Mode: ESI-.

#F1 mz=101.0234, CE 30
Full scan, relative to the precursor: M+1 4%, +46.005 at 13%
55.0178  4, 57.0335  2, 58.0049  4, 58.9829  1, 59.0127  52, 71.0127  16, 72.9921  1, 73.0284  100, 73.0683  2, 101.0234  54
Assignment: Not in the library, but it fragments like 1,2,4-Butanetriol (OCCC(O)CO) offset by -4.0313 = -H4. Likely C4H6O3, observed as [M-H]-. Most simply four fewer hydrogens (two more double bonds or rings), position undetermined. Treat the relationship as a lead only. Retention time: 612 s.
Peaks:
  55.0178: C3H3O- loss of CH2O2
  57.0335: C3H5O- loss of CO2
  59.0127: C2H3O2- loss of C2H2O
  71.0127: C3H3O2- loss of CH2O
  73.0284: C3H5O2- loss of CO
  101.0234: C4H5O3- precursor

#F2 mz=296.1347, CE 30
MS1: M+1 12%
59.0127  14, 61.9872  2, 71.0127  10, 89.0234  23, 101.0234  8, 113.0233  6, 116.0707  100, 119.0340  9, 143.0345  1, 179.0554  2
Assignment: Tentative composition C11H22NO8-. Confidence 0.66. Retention time: 553 s.
Peaks:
  59.0127: C2H3O2-
  71.0127: C3H3O2-
  89.0234: C3H5O3-
  101.0234: C4H5O3-
  113.0233: C5H5O3-
  116.0707: C5H10NO2-
  119.0340: C4H7O4-

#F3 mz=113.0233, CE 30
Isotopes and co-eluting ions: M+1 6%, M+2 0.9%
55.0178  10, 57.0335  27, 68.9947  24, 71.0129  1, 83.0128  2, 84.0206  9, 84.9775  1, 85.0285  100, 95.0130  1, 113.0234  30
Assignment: Composition C5H5O3-; not identified further. Confidence 0.92. Retention time: 566 s.
Peaks:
  55.0178: C3H3O- loss of C2H2O2
  57.0335: C3H5O- loss of C2O2
  85.0285: C4H5O2- loss of CO
  113.0234: C5H5O3- precursor

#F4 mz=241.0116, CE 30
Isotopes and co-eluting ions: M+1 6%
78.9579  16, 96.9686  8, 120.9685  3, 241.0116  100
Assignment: C6H10O8P-; most likely C6H11O8P as [M-H]-. No structure assigned. Confidence 0.99. Retention time: 602 s.
Peaks:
  78.9579: O3P-
  96.9686: H2O4P-
  120.9685: C2H2O4P-
  241.0116: C6H10O8P- precursor
Candidates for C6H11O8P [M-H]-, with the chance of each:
  O=P1(O)OC2OC(C(O)CO)C(O)C2O1, p=0.16
  Inositol cyclic phosphate, O=P1(O)OC2C(O)C(O)C(O)C(O)C2O1, p=0.10
  O=P1(O)OC2OC(CO)C(O)C(O)C2O1, p=0.06
  none of these, p=0.68

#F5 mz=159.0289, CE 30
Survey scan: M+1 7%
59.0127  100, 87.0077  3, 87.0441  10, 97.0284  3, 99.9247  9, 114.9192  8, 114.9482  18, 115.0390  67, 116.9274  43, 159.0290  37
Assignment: [M-H]-, C6H8O5, O=C(O)CCCC(=O)C(=O)O, 2-oxoadipate [level 2]. Retention time: 618 s.
Peaks:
  59.0127: C2H3O2- acetate or sugar cross-ring ion
  87.0077: C3H3O3- loss of C3H4O2
  87.0441: C4H7O2- loss of C2O3
  97.0284: C5H5O2- loss of CH2O3
  115.0390: C5H7O3- loss of CO2
  159.0290: C6H7O5- precursor

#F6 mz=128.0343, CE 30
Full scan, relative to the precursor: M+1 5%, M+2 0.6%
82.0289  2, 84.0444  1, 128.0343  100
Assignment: Composition C5H6NO3-; not identified further. Class: Carboxylic acids and derivatives. Confidence 1.00. Retention time: 563 s.
Peaks:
  82.0289: C4H4NO- loss of CH2O2
  84.0444: C4H6NO- loss of CO2
  128.0343: C5H6NO3- precursor

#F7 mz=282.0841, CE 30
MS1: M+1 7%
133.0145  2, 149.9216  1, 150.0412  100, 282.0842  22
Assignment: Composition C10H12N5O5-; not identified further. Confidence 0.98. Retention time: 512 s.
Peaks:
  150.0412: C5H4N5O-
  282.0842: C10H12N5O5- precursor
Candidates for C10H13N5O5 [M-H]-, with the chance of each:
  Guanosine, Nc1nc2c(ncn2C2OC(CO)C(O)C2O)c(=O)[nH]1, p=0.11
  Crotonoside, Nc1nc(O)nc2c1ncn2C1OC(CO)C(O)C1O, p=0.05
  none of these, p=0.84

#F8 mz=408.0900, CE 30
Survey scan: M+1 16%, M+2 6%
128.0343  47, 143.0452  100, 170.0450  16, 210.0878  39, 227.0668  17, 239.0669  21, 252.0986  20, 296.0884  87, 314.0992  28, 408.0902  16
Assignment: C14H22N3O7S2-; most likely C14H23N3O7S2 as [M-H]-. No structure assigned. Confidence 0.98. Retention time: 581 s.
Peaks:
  128.0343: C5H6NO3-
  143.0452: C5H7N2O3-
  170.0450: C7H8NO4-
  408.0902: C14H22N3O7S2- precursor
Candidates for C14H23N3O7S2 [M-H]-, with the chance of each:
  CSCSCC(NC(=O)C(CCC(=O)O)NC(C)=O)C(=O)NCC(=O)O, p=0.05
  CSCSCC(NC(=O)CCC(NC(C)=O)C(=O)O)C(=O)NCC(=O)O (in silico), p=0.04
  CCSSCC(NC(=O)CCC(NC(C)=O)C(=O)O)C(=O)NCC(=O)O (in silico), p=0.03
  none of these, p=0.88

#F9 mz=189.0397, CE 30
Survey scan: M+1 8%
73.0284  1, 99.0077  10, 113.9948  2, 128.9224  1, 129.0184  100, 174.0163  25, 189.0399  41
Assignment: Composition C7H9O6-; not identified further. Confidence 1.00. Retention time: 490 s.
Peaks:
  99.0077: C4H3O3- loss of C3H6O3
  129.0184: C5H5O4- loss of C2H4O2
  189.0399: C7H9O6- precursor

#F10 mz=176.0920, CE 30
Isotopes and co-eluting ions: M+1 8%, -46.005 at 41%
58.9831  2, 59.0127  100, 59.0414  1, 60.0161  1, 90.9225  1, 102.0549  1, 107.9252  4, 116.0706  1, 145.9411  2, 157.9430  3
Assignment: Composition C7H14NO4-; not identified further. Confidence 0.94. Retention time: 554 s.
Peaks:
  59.0127: C2H3O2-

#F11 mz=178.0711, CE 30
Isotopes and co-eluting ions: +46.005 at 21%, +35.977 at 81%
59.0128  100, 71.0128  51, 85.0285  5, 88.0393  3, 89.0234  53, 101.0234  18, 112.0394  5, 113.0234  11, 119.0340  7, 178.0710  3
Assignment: C6H12NO5-; most likely C6H13NO5 as [M-H]-. No structure assigned. Class: Organooxygen compounds. Confidence 0.98. Retention time: 567 s.
Peaks:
  59.0128: C2H3O2-
  71.0128: C3H3O2-
  85.0285: C4H5O2- loss of C2H7NO3
  89.0234: C3H5O3- loss of C3H7NO2
  101.0234: C4H5O3- loss of C2H7NO2
  112.0394: C5H6NO2- loss of CH6O3
  113.0234: C5H5O3- loss of CH7NO2
  119.0340: C4H7O4- loss of C2H5NO
  178.0710: C6H12NO5- precursor
Candidates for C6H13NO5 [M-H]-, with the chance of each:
  2-amino-6-(hydroxymethyl)oxane-3,4,5-triol, NC1OC(CO)C(O)C(O)C1O, p=0.18
  2-amino-2,5-bis(hydroxymethyl)oxolane-3,4-diol, NC1(CO)OC(CO)C(O)C1O, p=0.12
  Glucosamine, NC1C(O)OC(CO)C(O)C1O, p=0.10
  3-amino-3-deoxy-glucopyranose, NC1C(O)C(O)OC(CO)C1O, p=0.05
  none of these, p=0.55

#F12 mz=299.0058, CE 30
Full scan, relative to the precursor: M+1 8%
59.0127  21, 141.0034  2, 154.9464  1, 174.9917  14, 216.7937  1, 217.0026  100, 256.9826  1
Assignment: No annotation. Retention time: 549 s.

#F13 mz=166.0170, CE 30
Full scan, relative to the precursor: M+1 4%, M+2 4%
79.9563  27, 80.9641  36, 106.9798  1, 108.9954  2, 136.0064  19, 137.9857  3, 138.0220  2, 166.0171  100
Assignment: Composition C4H8NO4S-; not identified further. Confidence 1.00. Retention time: 612 s.
Peaks:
  80.9641: HO3S- loss of C4H7NO
  108.9954: C2H5O3S- loss of C2H3NO
  136.0064: C3H6NO3S- loss of CH2O
  137.9857: C2H4NO4S- loss of C2H4
  138.0220: C3H8NO3S- loss of CO
  166.0171: C4H8NO4S- precursor

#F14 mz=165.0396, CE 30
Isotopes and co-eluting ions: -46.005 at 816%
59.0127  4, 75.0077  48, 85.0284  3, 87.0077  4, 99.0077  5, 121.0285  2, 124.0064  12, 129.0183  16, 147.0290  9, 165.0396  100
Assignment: Composition C5H9O6-; not identified further. Confidence 1.00. Retention time: 605 s.
Peaks:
  59.0127: C2H3O2-
  75.0077: C2H3O3- loss of C3H6O3
  85.0284: C4H5O2- loss of CH4O4
  87.0077: C3H3O3- loss of C2H6O3
  99.0077: C4H3O3- loss of CH6O3
  129.0183: C5H5O4- loss of 2 H2O
  147.0290: C5H7O5- loss of H2O
  165.0396: C5H9O6- precursor

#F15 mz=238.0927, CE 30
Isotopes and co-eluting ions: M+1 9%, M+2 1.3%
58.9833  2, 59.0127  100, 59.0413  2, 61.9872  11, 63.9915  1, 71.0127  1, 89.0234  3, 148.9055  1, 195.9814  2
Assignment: Composition C8H16NO7-; not identified further. Confidence 0.99. Retention time: 569 s.
Peaks:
  59.0127: C2H3O2-

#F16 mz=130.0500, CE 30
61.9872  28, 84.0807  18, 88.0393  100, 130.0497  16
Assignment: Composition C5H8NO3-; not identified further. Confidence 0.92. Retention time: 492 s.
Peaks:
  88.0393: C3H6NO2- loss of C2H2O
  130.0497: C5H8NO3- precursor

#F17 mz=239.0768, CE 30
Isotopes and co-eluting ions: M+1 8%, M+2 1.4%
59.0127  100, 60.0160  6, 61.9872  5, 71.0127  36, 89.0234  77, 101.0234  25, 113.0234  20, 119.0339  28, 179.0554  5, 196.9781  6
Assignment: Composition C8H15O8-; not identified further. Confidence 0.99. Retention time: 546 s.
Peaks:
  59.0127: C2H3O2-
  71.0127: C3H3O2-
  89.0234: C3H5O3-
  101.0234: C4H5O3-
  113.0234: C5H5O3-
  119.0339: C4H7O4-
  179.0554: C6H11O6- loss of C2H4O2

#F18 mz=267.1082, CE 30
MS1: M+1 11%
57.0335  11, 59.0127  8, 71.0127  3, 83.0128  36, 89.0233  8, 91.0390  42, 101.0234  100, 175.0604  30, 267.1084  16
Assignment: Composition C10H19O8-; not identified further. Confidence 1.00. Retention time: 594 s.
Peaks:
  57.0335: C3H5O-
  59.0127: C2H3O2-
  83.0128: C4H3O2-
  89.0233: C3H5O3-
  91.0390: C3H7O3-
  101.0234: C4H5O3-
  175.0604: C7H11O5- loss of C3H8O3
  267.1084: C10H19O8- precursor

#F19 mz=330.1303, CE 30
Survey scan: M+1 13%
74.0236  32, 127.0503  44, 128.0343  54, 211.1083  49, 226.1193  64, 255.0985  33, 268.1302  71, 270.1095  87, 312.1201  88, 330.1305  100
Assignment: Composition C13H20N3O7-; not identified further. Confidence 0.99. Retention time: 607 s.
Peaks:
  74.0236: C2H4NO2-
  127.0503: C5H7N2O2-
  128.0343: C5H6NO3-
  211.1083: C10H15N2O3-
  255.0985: C11H15N2O5- loss of C2H5NO2
  268.1302: C12H18N3O4- loss of CH2O3
  312.1201: C13H18N3O6- loss of H2O
  330.1305: C13H20N3O7- precursor

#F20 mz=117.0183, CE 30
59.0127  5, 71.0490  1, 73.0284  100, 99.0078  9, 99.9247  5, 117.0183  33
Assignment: Composition C4H5O4-; not identified further. Confidence 1.00. Retention time: 483 s.
Peaks:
  59.0127: C2H3O2- loss of C2H2O2
  73.0284: C3H5O2- loss of CO2
  99.0078: C4H3O3- loss of H2O
  117.0183: C4H5O4- precursor

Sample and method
Species: Mus musculus
Mass spectrometer: Thermo Q Exactive HF-X Orbitrap
Genotype: wild type
Material: Liver
Extract: acetonitrile/methanol/water 4/4/2
Treatment: fed (control)
Method: HILIC negative mode
Dataset: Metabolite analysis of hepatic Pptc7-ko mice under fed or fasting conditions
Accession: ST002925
